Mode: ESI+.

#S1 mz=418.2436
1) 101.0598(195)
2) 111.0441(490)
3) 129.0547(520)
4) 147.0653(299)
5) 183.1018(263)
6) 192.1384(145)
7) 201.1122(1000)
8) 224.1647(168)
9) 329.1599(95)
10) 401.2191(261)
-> Composition C20H36NO8+; not identified further. (p = 1.00). Retention time: 481 s.
Peak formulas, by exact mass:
- 329.1599 = C16H25O7+ (C4H11NO lost)
- 224.1647 = C13H22NO2+ (C7H14O6 lost)
- 201.1122 = C10H17O4+
- 192.1384 = C12H18NO+
- 183.1018 = C10H15O3+
- 147.0653 = C6H11O4+
- 129.0547 = C6H9O3+
- 111.0441 = C6H7O2+
- 101.0598 = C5H9O2+

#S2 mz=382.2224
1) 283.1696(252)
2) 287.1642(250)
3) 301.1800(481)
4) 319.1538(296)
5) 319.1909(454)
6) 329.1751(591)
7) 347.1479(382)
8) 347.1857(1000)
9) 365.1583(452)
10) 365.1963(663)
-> Ion C20H32NO6+, likely [M+NH4]+ of C20H28O6; structure open. (p = 0.99). Retention time: 468 s.
Peak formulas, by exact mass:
- 365.1963 = C20H29O6+ (NH3 lost)
- 347.1857 = C20H27O5+ (H2O + NH3 lost)
- 329.1751 = C20H25O4+ (2 H2O + NH3 lost)
- 319.1909 = C19H27O4+ (CH5NO2 lost)
- 319.1538 = C18H23O5+ (C2H9NO lost)
- 301.1800 = C19H25O3+ (CH7NO3 lost)
- 287.1642 = C18H23O3+ (C2H9NO3 lost)
- 283.1696 = C19H23O2+ (CH9NO4 lost)

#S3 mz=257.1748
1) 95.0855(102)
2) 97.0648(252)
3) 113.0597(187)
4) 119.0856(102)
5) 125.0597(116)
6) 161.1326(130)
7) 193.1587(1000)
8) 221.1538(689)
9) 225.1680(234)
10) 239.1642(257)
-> Composition C14H25O4+; not identified further. (p = 1.00). Retention time: 488 s.
Peak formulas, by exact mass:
- 239.1642 = C14H23O3+ (H2O lost)
- 221.1538 = C14H21O2+ (2 H2O lost)
- 193.1587 = C13H21O+ (CH2O2 + H2O lost)
- 161.1326 = C12H17+ (C2H8O4 lost)
- 125.0597 = C7H9O2+ (C7H16O2 lost)
- 119.0856 = C9H11+ (C5H14O4 lost)
- 113.0597 = C6H9O2+ (C8H16O2 lost)
- 97.0648 = C6H9O+ (C8H16O3 lost)
- 95.0855 = C7H11+ (C7H14O4 lost)

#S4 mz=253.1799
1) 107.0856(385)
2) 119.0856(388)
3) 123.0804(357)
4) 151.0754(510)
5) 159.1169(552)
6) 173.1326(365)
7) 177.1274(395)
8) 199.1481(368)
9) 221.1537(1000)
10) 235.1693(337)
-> Ion C15H25O3+, likely [M+H]+ of C15H24O3; structure open. (p = 0.87). Retention time: 491 s.
Peak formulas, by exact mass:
- 235.1693 = C15H23O2+ (H2O lost)
- 221.1537 = C14H21O2+ (CH4O lost)
- 199.1481 = C15H19+ (3 H2O lost)
- 177.1274 = C12H17O+ (C3H8O2 lost)
- 173.1326 = C13H17+ (C2H8O3 lost)
- 159.1169 = C12H15+ (C3H10O3 lost)
- 151.0754 = C9H11O2+ (C6H14O lost)
- 123.0804 = C8H11O+ (C7H14O2 lost)
- 119.0856 = C9H11+ (C6H14O3 lost)
- 107.0856 = C8H11+ (C7H14O3 lost)

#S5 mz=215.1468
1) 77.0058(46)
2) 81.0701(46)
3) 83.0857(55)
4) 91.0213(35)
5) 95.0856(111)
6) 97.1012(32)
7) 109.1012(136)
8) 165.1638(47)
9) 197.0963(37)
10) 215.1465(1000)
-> Ion C12H23OS+, likely [M+H]+ of C12H22OS; structure open. (p = 0.90). Retention time: 497 s.
Peak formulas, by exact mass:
- 215.1465 = precursor
- 165.1638 = C12H21+ (H2OS lost)
- 109.1012 = C8H13+ (C4H10OS lost)
- 97.1012 = C7H13+ (C5H10OS lost)
- 95.0856 = C7H11+ (C5H12OS lost)
- 91.0213 = C3H7OS+ (C9H16 lost)
- 83.0857 = C6H11+ (C6H12OS lost)
- 81.0701 = C6H9+ (C6H14OS lost)
- 77.0058 = C2H5OS+ (C10H18 lost)

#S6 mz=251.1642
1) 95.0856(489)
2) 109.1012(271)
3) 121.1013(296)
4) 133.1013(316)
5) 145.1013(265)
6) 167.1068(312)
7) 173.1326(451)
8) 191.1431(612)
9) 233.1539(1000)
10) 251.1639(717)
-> Ion C15H23O3+, likely [M+H]+ of C15H22O3; structure open. (p = 0.94). Retention time: 479 s.
Peak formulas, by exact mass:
- 251.1639 = precursor
- 233.1539 = C15H21O2+ (H2O lost)
- 191.1431 = C13H19O+ (C2H4O2 lost)
- 173.1326 = C13H17+ (C2H6O3 lost)
- 167.1068 = C10H15O2+ (C5H8O lost)
- 145.1013 = C11H13+ (C4H10O3 lost)
- 133.1013 = C10H13+ (C5H10O3 lost)
- 121.1013 = C9H13+ (C6H10O3 lost)
- 109.1012 = C8H13+ (C7H10O3 lost)
- 95.0856 = C7H11+ (C8H12O3 lost)

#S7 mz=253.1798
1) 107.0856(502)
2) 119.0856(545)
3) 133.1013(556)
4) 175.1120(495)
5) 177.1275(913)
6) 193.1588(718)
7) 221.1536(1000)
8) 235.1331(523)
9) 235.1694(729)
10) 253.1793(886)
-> Ion C15H25O3+, likely [M+H]+ of C15H24O3; structure open. (p = 0.72). Retention time: 474 s.
Peak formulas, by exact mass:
- 253.1793 = precursor
- 235.1694 = C15H23O2+ (H2O lost)
- 221.1536 = C14H21O2+ (CH4O lost)
- 193.1588 = C13H21O+ (C2H4O2 lost)
- 177.1275 = C12H17O+ (C3H8O2 lost)
- 175.1120 = C12H15O+ (C3H10O2 lost)
- 133.1013 = C10H13+ (C5H12O3 lost)
- 119.0856 = C9H11+ (C6H14O3 lost)
- 107.0856 = C8H11+ (C7H14O3 lost)

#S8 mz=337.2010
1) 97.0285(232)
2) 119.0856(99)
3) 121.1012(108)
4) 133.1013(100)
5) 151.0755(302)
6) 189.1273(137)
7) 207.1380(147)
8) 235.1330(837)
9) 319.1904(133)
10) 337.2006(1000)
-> Composition C19H29O5+; not identified further. (p = 1.00). Retention time: 482 s.
Peak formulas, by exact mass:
- 337.2006 = precursor
- 319.1904 = C19H27O4+ (H2O lost)
- 235.1330 = C14H19O3+ (C5H10O2 lost)
- 207.1380 = C13H19O2+ (C6H10O3 lost)
- 189.1273 = C13H17O+ (C6H12O4 lost)
- 151.0755 = C9H11O2+ (C10H18O3 lost)
- 133.1013 = C10H13+
- 121.1012 = C9H13+
- 119.0856 = C9H11+
- 97.0285 = C5H5O2+

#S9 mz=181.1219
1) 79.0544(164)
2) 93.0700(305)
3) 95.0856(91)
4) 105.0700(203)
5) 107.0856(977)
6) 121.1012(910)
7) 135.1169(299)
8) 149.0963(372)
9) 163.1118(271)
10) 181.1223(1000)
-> Composition C11H17O2+; not identified further. (p = 1.00). Retention time: 476 s.
Peak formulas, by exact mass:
- 181.1223 = precursor
- 163.1118 = C11H15O+ (H2O lost)
- 149.0963 = C10H13O+ (CH4O lost)
- 135.1169 = C10H15+ (CH2O2 lost)
- 121.1012 = C9H13+ (C2H4O2 lost)
- 107.0856 = C8H11+ (C3H6O2 lost)
- 105.0700 = C8H9+ (C3H8O2 lost)
- 95.0856 = C7H11+ (C4H6O2 lost)
- 93.0700 = C7H9+ (C4H8O2 lost)
- 79.0544 = C6H7+ (C5H10O2 lost)

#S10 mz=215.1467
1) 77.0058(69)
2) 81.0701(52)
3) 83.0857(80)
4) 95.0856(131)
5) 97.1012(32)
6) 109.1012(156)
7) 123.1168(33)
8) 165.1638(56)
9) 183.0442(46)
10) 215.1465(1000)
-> Ion C12H23OS+, likely [M+H]+ of C12H22OS; structure open. (p = 0.90). Retention time: 491 s.
Peak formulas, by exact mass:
- 215.1465 = precursor
- 165.1638 = C12H21+ (H2OS lost)
- 123.1168 = C9H15+ (C3H8OS lost)
- 109.1012 = C8H13+ (C4H10OS lost)
- 97.1012 = C7H13+ (C5H10OS lost)
- 95.0856 = C7H11+ (C5H12OS lost)
- 83.0857 = C6H11+ (C6H12OS lost)
- 81.0701 = C6H9+ (C6H14OS lost)
- 77.0058 = C2H5OS+ (C10H18 lost)

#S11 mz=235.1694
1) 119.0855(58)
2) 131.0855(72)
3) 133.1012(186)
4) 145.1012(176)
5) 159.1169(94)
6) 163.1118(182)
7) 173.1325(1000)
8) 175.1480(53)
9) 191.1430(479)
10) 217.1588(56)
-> Composition C15H23O2+; not identified further. (p = 1.00). Retention time: 496 s.
Peak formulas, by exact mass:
- 217.1588 = C15H21O+ (H2O lost)
- 191.1430 = C13H19O+ (C2H4O lost)
- 175.1480 = C13H19+ (C2H4O2 lost)
- 173.1325 = C13H17+ (C2H6O2 lost)
- 163.1118 = C11H15O+ (C4H8O lost)
- 159.1169 = C12H15+ (C3H8O2 lost)
- 145.1012 = C11H13+ (C4H10O2 lost)
- 133.1012 = C10H13+ (C5H10O2 lost)
- 131.0855 = C10H11+ (C5H12O2 lost)
- 119.0855 = C9H11+ (C6H12O2 lost)

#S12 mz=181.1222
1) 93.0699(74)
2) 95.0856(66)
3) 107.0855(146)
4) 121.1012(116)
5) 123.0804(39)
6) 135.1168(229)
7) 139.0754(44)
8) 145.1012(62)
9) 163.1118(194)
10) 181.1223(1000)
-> C11H16O2, seen as [M+H]+. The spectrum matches Dihydroactinidiolide, CC1(C)CCCC2(C)OC(=O)C=C12 (MSI level 2). Isomers are not excluded. Retention time: 481 s.
Peak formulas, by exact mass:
- 181.1223 = precursor
- 163.1118 = C11H15O+ (H2O lost)
- 145.1012 = C11H13+ (2 H2O lost)
- 139.0754 = C8H11O2+ (C3H6 lost)
- 135.1168 = C10H15+ (CH2O2 lost)
- 123.0804 = C8H11O+ (C3H6O lost)
- 121.1012 = C9H13+ (C2H4O2 lost)
- 107.0855 = C8H11+ (C3H6O2 lost)
- 95.0856 = C7H11+ (C4H6O2 lost)
- 93.0699 = C7H9+ (C4H8O2 lost)

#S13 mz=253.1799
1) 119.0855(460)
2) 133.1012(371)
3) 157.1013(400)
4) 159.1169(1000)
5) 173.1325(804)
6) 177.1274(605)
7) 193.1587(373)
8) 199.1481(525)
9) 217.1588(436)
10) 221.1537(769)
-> Composition C15H25O3+; not identified further. (p = 1.00). Retention time: 485 s.
Peak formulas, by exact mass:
- 221.1537 = C14H21O2+ (CH4O lost)
- 217.1588 = C15H21O+ (2 H2O lost)
- 199.1481 = C15H19+ (3 H2O lost)
- 193.1587 = C13H21O+ (C2H4O2 lost)
- 177.1274 = C12H17O+ (C3H8O2 lost)
- 173.1325 = C13H17+ (C2H8O3 lost)
- 159.1169 = C12H15+ (C3H10O3 lost)
- 157.1013 = C12H13+ (C3H12O3 lost)
- 133.1012 = C10H13+ (C5H12O3 lost)
- 119.0855 = C9H11+ (C6H14O3 lost)

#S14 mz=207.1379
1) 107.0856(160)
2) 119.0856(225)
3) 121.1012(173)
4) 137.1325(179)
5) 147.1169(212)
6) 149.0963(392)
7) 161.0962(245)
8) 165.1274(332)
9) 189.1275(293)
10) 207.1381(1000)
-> Composition C13H19O2+; not identified further. (p = 1.00). Retention time: 473 s.
Peak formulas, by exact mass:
- 207.1381 = precursor
- 189.1275 = C13H17O+ (H2O lost)
- 165.1274 = C11H17O+ (C2H2O lost)
- 161.0962 = C11H13O+ (C2H6O lost)
- 149.0963 = C10H13O+ (C3H6O lost)
- 147.1169 = C11H15+ (C2H4O2 lost)
- 137.1325 = C10H17+ (C3H2O2 lost)
- 121.1012 = C9H13+ (C4H6O2 lost)
- 119.0856 = C9H11+ (C4H8O2 lost)
- 107.0856 = C8H11+ (C5H8O2 lost)

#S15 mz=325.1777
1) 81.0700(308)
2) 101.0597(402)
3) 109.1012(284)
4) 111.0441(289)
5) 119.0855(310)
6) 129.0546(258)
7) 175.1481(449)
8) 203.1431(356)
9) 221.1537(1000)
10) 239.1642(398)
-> Composition C19H26NaO3+; not identified further. Another ion of the same compound would help confirm this. (p = 0.93). Retention time: 489 s.
Peak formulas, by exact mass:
- 239.1642 = C14H23O3+ (C5H3Na lost)
- 221.1537 = C14H21O2+ (C5H5NaO lost)
- 203.1431 = C14H19O+ (C5H7NaO2 lost)
- 175.1481 = C13H19+ (C6H7NaO3 lost)
- 129.0546 = C6H9O3+ (C13H17Na lost)
- 119.0855 = C9H11+
- 111.0441 = C6H7O2+
- 109.1012 = C8H13+
- 101.0597 = C5H9O2+
- 81.0700 = C6H9+

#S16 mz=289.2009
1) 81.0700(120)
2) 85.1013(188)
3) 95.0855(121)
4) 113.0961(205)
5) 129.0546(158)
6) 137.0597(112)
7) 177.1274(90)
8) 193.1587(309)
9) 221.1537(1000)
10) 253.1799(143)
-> Ion C15H29O5+, likely [M+H]+ of C15H28O5; structure open. (p = 1.00). Retention time: 492 s.
Peak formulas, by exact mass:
- 253.1799 = C15H25O3+ (2 H2O lost)
- 221.1537 = C14H21O2+ (CH8O3 lost)
- 193.1587 = C13H21O+ (C2H8O4 lost)
- 177.1274 = C12H17O+ (C3H12O4 lost)
- 137.0597 = C8H9O2+ (C7H20O3 lost)
- 129.0546 = C6H9O3+ (C9H20O2 lost)
- 113.0961 = C7H13O+ (C8H16O4 lost)
- 95.0855 = C7H11+ (C8H18O5 lost)
- 85.1013 = C6H13+
- 81.0700 = C6H9+

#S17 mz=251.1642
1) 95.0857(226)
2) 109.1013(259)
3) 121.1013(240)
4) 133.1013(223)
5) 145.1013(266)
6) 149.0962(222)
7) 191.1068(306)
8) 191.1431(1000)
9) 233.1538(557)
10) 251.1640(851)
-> Level 3: related to the [M+H-H2O]+ ion of artemisinin, CC1CCC2C(C)C(=O)OC3OC4(C)CCC1C32OO4, with +H2 -O (-13.9793 Da). (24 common, 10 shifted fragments) That gives C15H23O3+. The scaffold is a hypothesis. Retention time: 473 s.
Peak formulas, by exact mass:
- 251.1640 = precursor
- 233.1538 = C15H21O2+ (H2O lost)
- 191.1431 = C13H19O+ (C2H4O2 lost)
- 191.1068 = C12H15O2+ (C3H8O lost)
- 149.0962 = C10H13O+ (C5H10O2 lost)
- 145.1013 = C11H13+ (C4H10O3 lost)
- 133.1013 = C10H13+ (C5H10O3 lost)
- 121.1013 = C9H13+ (C6H10O3 lost)
- 109.1013 = C8H13+ (C7H10O3 lost)
- 95.0857 = C7H11+ (C8H12O3 lost)

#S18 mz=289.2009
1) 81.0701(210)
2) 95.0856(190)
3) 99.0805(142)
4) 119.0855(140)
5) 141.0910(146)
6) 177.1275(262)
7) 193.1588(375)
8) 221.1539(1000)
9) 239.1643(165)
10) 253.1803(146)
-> Ion C15H29O5+, likely [M+H]+ of C15H28O5; structure open. (p = 0.97). Retention time: 467 s.
Peak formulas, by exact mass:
- 253.1803 = C15H25O3+ (2 H2O lost)
- 239.1643 = C14H23O3+ (CH6O2 lost)
- 221.1539 = C14H21O2+ (CH8O3 lost)
- 193.1588 = C13H21O+ (C2H8O4 lost)
- 177.1275 = C12H17O+ (C3H12O4 lost)
- 141.0910 = C8H13O2+ (C7H16O3 lost)
- 119.0855 = C9H11+ (C6H18O5 lost)
- 99.0805 = C6H11O+ (C9H18O4 lost)
- 95.0856 = C7H11+ (C8H18O5 lost)
- 81.0701 = C6H9+

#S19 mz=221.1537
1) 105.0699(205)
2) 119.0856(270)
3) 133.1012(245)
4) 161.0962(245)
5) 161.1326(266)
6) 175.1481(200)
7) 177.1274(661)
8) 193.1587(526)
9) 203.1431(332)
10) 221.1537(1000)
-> Composition C14H21O2+; not identified further. (p = 0.99). Retention time: 484 s.
Peak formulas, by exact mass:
- 221.1537 = precursor
- 203.1431 = C14H19O+ (H2O lost)
- 193.1587 = C13H21O+ (CO lost)
- 177.1274 = C12H17O+ (C2H4O lost)
- 175.1481 = C13H19+ (CH2O2 lost)
- 161.1326 = C12H17+ (C2H4O2 lost)
- 161.0962 = C11H13O+ (C3H8O lost)
- 133.1012 = C10H13+ (C4H8O2 lost)
- 119.0856 = C9H11+ (C5H10O2 lost)
- 105.0699 = C8H9+ (C6H12O2 lost)

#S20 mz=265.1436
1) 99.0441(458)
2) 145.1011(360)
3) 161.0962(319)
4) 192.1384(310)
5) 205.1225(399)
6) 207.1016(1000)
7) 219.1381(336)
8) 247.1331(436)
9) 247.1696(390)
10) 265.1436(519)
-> Composition C15H21O4+; not identified further. (p = 1.00). Retention time: 482 s.
Peak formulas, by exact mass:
- 265.1436 = precursor
- 247.1331 = C15H19O3+ (H2O lost)
- 219.1381 = C14H19O2+ (CH2O2 lost)
- 207.1016 = C12H15O3+ (C3H6O lost)
- 205.1225 = C13H17O2+ (C2H4O2 lost)
- 161.0962 = C11H13O+ (C4H8O3 lost)
- 145.1011 = C11H13+ (C4H8O4 lost)
- 99.0441 = C5H7O2+ (C10H14O2 lost)

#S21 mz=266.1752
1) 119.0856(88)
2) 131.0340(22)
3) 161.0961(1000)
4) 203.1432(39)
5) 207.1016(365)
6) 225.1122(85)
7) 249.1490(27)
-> Composition C15H24NO3+; not identified further. (p = 1.00). Retention time: 472 s.
Peak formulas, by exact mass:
- 207.1016 = C12H15O3+ (C3H9N lost)
- 161.0961 = C11H13O+ (C4H11NO2 lost)
- 119.0856 = C9H11+ (C6H13NO3 lost)

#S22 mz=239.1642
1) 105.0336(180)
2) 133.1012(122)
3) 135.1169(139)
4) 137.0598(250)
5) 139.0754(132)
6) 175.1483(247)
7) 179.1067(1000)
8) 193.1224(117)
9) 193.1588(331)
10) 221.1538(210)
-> Composition C14H23O3+; not identified further. (p = 1.00). Retention time: 484 s.
Peak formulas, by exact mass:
- 221.1538 = C14H21O2+ (H2O lost)
- 193.1588 = C13H21O+ (CH2O2 lost)
- 193.1224 = C12H17O2+ (C2H6O lost)
- 179.1067 = C11H15O2+ (C3H8O lost)
- 175.1483 = C13H19+ (CH2O2 + H2O lost)
- 139.0754 = C8H11O2+ (C6H12O lost)
- 137.0598 = C8H9O2+ (C6H14O lost)
- 135.1169 = C10H15+ (C4H8O3 lost)
- 133.1012 = C10H13+ (C4H10O3 lost)
- 105.0336 = C7H5O+ (C7H18O2 lost)

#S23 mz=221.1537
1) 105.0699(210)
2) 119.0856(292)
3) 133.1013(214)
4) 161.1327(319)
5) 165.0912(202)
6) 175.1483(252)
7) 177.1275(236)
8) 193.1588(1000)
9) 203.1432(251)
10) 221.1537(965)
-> Composition C14H21O2+; not identified further. (p = 1.00). Retention time: 490 s.
Peak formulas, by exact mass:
- 221.1537 = precursor
- 203.1432 = C14H19O+ (H2O lost)
- 193.1588 = C13H21O+ (CO lost)
- 177.1275 = C12H17O+ (C2H4O lost)
- 175.1483 = C13H19+ (CH2O2 lost)
- 165.0912 = C10H13O2+ (C4H8 lost)
- 161.1327 = C12H17+ (C2H4O2 lost)
- 133.1013 = C10H13+ (C4H8O2 lost)
- 119.0856 = C9H11+ (C5H10O2 lost)
- 105.0699 = C8H9+ (C6H12O2 lost)

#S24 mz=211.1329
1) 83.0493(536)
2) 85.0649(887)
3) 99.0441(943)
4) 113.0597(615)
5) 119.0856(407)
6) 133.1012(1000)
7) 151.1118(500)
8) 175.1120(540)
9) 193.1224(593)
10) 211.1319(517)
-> Composition C12H19O3+; not identified further. (p = 1.00). Retention time: 468 s.
Peak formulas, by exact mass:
- 211.1319 = precursor
- 193.1224 = C12H17O2+ (H2O lost)
- 175.1120 = C12H15O+ (2 H2O lost)
- 151.1118 = C10H15O+ (C2H4O2 lost)
- 133.1012 = C10H13+ (C2H6O3 lost)
- 119.0856 = C9H11+ (C3H8O3 lost)
- 113.0597 = C6H9O2+ (C6H10O lost)
- 99.0441 = C5H7O2+ (C7H12O lost)
- 85.0649 = C5H9O+ (C7H10O2 lost)
- 83.0493 = C5H7O+ (C7H12O2 lost)

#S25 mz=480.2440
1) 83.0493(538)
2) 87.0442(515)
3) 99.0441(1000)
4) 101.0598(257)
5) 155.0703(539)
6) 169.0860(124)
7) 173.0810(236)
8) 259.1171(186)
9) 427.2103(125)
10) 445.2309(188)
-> Ion C21H38NO11+, likely [M+NH4]+ of C21H34O11; structure open. (p = 0.99). Retention time: 483 s.
Peak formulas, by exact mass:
- 445.2309 = C21H35NO9+•
- 259.1171 = C12H19O6+
- 173.0810 = C8H13O4+
- 169.0860 = C9H13O3+
- 155.0703 = C8H11O3+
- 101.0598 = C5H9O2+
- 99.0441 = C5H7O2+
- 87.0442 = C4H7O2+
- 83.0493 = C5H7O+

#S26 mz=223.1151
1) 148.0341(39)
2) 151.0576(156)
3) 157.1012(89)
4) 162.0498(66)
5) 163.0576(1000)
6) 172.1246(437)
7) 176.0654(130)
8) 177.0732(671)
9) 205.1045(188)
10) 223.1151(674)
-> Composition C13H19OS+; not identified further. Class: Thiophenols. (p = 1.00). Retention time: 480 s.
Peak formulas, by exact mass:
- 223.1151 = precursor
- 205.1045 = C13H17S+ (H2O lost)
- 177.0732 = C11H13S+ (C2H6O lost)
- 176.0654 = C11H12S+•
- 172.1246 = C13H16+•
- 163.0576 = C10H11S+ (C3H8O lost)
- 157.1012 = C12H13+ (CH6OS lost)
- 151.0576 = C9H11S+ (C4H8O lost)

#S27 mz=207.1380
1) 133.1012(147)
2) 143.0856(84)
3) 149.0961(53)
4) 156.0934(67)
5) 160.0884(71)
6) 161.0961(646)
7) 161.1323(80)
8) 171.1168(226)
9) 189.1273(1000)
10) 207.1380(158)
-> Composition C13H19O2+; not identified further. (p = 1.00). Retention time: 489 s.
Peak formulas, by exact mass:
- 207.1380 = precursor
- 189.1273 = C13H17O+ (H2O lost)
- 171.1168 = C13H15+ (2 H2O lost)
- 161.1323 = C12H17+ (CH2O2 lost)
- 161.0961 = C11H13O+ (C2H6O lost)
- 149.0961 = C10H13O+ (C3H6O lost)
- 143.0856 = C11H11+ (C2H8O2 lost)
- 133.1012 = C10H13+ (C3H6O2 lost)

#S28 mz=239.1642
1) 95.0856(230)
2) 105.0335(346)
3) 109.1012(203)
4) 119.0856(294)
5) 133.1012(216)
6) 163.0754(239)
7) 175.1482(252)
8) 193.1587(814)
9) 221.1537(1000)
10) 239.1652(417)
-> Composition C14H23O3+; not identified further. (p = 1.00). Retention time: 490 s.
Peak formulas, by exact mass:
- 239.1652 = precursor
- 221.1537 = C14H21O2+ (H2O lost)
- 193.1587 = C13H21O+ (CH2O2 lost)
- 175.1482 = C13H19+ (CH2O2 + H2O lost)
- 133.1012 = C10H13+ (C4H10O3 lost)
- 119.0856 = C9H11+ (C5H12O3 lost)
- 109.1012 = C8H13+ (C6H10O3 lost)
- 105.0335 = C7H5O+ (C7H18O2 lost)
- 95.0856 = C7H11+ (C7H12O3 lost)

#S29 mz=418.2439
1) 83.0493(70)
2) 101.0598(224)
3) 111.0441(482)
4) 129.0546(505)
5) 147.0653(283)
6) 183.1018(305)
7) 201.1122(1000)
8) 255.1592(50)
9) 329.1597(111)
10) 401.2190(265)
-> Composition C20H36NO8+; not identified further. (p = 1.00). Retention time: 470 s.
Peak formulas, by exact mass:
- 329.1597 = C16H25O7+ (C4H11NO lost)
- 255.1592 = C14H23O4+ (C6H13NO4 lost)
- 201.1122 = C10H17O4+
- 183.1018 = C10H15O3+
- 147.0653 = C6H11O4+
- 129.0546 = C6H9O3+
- 111.0441 = C6H7O2+
- 101.0598 = C5H9O2+
- 83.0493 = C5H7O+

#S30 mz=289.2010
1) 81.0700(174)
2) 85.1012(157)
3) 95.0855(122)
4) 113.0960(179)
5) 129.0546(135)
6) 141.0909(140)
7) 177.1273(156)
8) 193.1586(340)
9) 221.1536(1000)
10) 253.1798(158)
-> Ion C15H29O5+, likely [M+H]+ of C15H28O5; structure open. (p = 1.00). Retention time: 487 s.
Peak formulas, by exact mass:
- 253.1798 = C15H25O3+ (2 H2O lost)
- 221.1536 = C14H21O2+ (CH8O3 lost)
- 193.1586 = C13H21O+ (C2H8O4 lost)
- 177.1273 = C12H17O+ (C3H12O4 lost)
- 141.0909 = C8H13O2+ (C7H16O3 lost)
- 129.0546 = C6H9O3+ (C9H20O2 lost)
- 113.0960 = C7H13O+ (C8H16O4 lost)
- 95.0855 = C7H11+ (C8H18O5 lost)
- 85.1012 = C6H13+
- 81.0700 = C6H9+

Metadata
Source given for the study: environmental samples
Instrument: Q Exactive
Study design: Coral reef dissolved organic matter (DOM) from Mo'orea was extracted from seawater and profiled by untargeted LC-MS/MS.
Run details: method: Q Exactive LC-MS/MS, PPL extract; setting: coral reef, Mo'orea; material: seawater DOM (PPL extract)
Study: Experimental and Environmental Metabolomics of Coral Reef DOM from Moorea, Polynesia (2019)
